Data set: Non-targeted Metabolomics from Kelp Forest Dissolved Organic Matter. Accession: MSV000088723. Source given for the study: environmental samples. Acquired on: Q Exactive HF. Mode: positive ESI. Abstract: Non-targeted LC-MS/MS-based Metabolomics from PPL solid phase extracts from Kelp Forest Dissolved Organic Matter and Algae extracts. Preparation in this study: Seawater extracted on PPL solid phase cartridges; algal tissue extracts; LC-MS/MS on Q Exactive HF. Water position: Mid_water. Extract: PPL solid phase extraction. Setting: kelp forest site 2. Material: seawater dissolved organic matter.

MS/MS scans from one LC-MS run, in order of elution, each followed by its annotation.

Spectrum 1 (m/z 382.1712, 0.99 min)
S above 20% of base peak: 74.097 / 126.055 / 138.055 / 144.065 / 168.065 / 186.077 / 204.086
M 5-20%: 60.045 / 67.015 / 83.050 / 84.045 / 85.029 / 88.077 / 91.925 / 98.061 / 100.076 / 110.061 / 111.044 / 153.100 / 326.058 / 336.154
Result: Likely formula C15H27NO10 ([M+H]+, ion C15H28NO10+). Class: Organooxygen compounds. Confidence 0.96.

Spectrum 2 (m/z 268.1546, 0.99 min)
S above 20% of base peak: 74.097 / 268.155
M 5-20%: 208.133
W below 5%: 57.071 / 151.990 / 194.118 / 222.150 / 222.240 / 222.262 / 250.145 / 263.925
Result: Composition C14H22NO4+; not identified further. Confidence 0.99.

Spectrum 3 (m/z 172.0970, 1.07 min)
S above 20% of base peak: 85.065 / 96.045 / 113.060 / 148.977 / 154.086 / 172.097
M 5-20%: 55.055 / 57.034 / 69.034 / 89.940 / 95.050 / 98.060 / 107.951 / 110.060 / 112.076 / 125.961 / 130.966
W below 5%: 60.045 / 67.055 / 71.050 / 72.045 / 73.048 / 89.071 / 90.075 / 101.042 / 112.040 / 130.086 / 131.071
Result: Composition C8H14NO3+; not identified further. Confidence 0.99.

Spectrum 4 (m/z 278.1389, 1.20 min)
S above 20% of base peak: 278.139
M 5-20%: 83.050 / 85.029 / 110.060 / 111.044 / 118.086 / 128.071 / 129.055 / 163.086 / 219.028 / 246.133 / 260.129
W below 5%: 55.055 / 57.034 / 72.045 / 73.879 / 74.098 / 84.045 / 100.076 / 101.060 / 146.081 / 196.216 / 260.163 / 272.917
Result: Composition C15H20NO4+; not identified further. Confidence 0.93.
Chance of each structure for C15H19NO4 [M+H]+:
- O=C(O)CCCCC(=O)NC1c2ccccc2CC1O (0.30)
- O=C(CCc1ccccc1)NC1COC2C(O)COC12 (in silico) (0.03)
- not listed (0.67)

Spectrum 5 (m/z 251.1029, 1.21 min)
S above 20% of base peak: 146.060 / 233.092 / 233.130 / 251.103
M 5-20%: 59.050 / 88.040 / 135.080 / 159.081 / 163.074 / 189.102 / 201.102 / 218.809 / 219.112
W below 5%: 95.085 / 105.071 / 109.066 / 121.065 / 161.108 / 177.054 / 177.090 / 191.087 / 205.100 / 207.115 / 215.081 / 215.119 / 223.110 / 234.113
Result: Composition C12H15N2O4+; not identified further. Confidence 0.99.

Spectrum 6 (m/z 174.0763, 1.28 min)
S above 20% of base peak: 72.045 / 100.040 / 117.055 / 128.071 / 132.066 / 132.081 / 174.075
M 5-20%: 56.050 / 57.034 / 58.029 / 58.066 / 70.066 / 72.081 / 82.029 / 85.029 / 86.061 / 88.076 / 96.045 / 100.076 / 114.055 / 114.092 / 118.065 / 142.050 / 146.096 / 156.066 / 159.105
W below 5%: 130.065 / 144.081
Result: Composition C7H12NO4+; not identified further. Confidence 1.00.

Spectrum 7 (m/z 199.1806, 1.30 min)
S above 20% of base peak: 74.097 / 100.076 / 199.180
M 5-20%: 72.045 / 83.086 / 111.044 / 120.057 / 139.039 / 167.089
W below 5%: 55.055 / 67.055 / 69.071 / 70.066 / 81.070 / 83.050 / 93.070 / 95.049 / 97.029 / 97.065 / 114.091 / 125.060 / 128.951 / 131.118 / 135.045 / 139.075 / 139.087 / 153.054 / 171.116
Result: Likely formula C11H22N2O ([M+H]+, ion C11H23N2O+). Class: Organic carbonic acids and derivatives. Confidence 0.92.
Chance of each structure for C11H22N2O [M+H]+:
- 3-cyclohexyl-1,1-diethylurea, CCN(CC)C(=O)NC1CCCCC1 (0.20)
- not listed (0.80)

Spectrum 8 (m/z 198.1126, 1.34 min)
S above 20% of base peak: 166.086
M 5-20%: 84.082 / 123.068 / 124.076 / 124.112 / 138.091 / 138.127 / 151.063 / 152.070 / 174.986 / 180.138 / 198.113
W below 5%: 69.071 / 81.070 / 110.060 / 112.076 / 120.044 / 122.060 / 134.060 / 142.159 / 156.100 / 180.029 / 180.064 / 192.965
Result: Likely formula C10H15NO3 ([M+H]+, ion C10H16NO3+). Confidence 0.94.

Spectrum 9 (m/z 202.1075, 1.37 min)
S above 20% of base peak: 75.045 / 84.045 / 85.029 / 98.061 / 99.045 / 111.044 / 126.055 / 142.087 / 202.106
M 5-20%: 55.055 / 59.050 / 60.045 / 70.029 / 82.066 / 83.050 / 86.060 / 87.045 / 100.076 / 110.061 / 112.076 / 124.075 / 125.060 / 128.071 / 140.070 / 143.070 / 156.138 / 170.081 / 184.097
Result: Composition C9H16NO4+; not identified further. Confidence 1.00.

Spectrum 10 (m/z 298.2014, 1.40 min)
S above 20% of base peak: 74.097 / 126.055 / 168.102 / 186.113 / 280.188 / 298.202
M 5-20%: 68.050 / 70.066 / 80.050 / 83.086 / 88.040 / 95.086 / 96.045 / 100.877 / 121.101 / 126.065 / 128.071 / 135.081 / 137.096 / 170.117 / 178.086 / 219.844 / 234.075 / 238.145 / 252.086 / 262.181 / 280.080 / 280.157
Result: Composition C16H28NO4+; not identified further. Confidence 1.00.

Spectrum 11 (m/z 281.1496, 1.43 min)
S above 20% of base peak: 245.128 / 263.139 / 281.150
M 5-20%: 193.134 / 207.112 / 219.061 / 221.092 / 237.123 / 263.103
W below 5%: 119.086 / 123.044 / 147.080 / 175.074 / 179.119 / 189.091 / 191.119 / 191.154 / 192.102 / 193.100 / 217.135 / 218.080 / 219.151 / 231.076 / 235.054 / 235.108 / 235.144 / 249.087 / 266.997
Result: Composition C14H21N2O4+; not identified further. Confidence 0.97.

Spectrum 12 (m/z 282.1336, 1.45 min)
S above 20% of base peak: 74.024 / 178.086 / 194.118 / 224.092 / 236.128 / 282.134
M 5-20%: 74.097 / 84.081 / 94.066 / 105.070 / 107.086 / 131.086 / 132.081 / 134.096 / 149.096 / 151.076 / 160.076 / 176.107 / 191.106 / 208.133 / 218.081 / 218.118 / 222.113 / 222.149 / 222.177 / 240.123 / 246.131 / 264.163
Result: Likely formula C14H19NO5 ([M+H]+, ion C14H20NO5+). Confidence 0.91.
Chance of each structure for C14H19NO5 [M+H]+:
- CC(=O)C=CC=C(C)C1CNC(C(=O)O)C1CC(=O)O (in silico) (0.22)
- not listed (0.78)
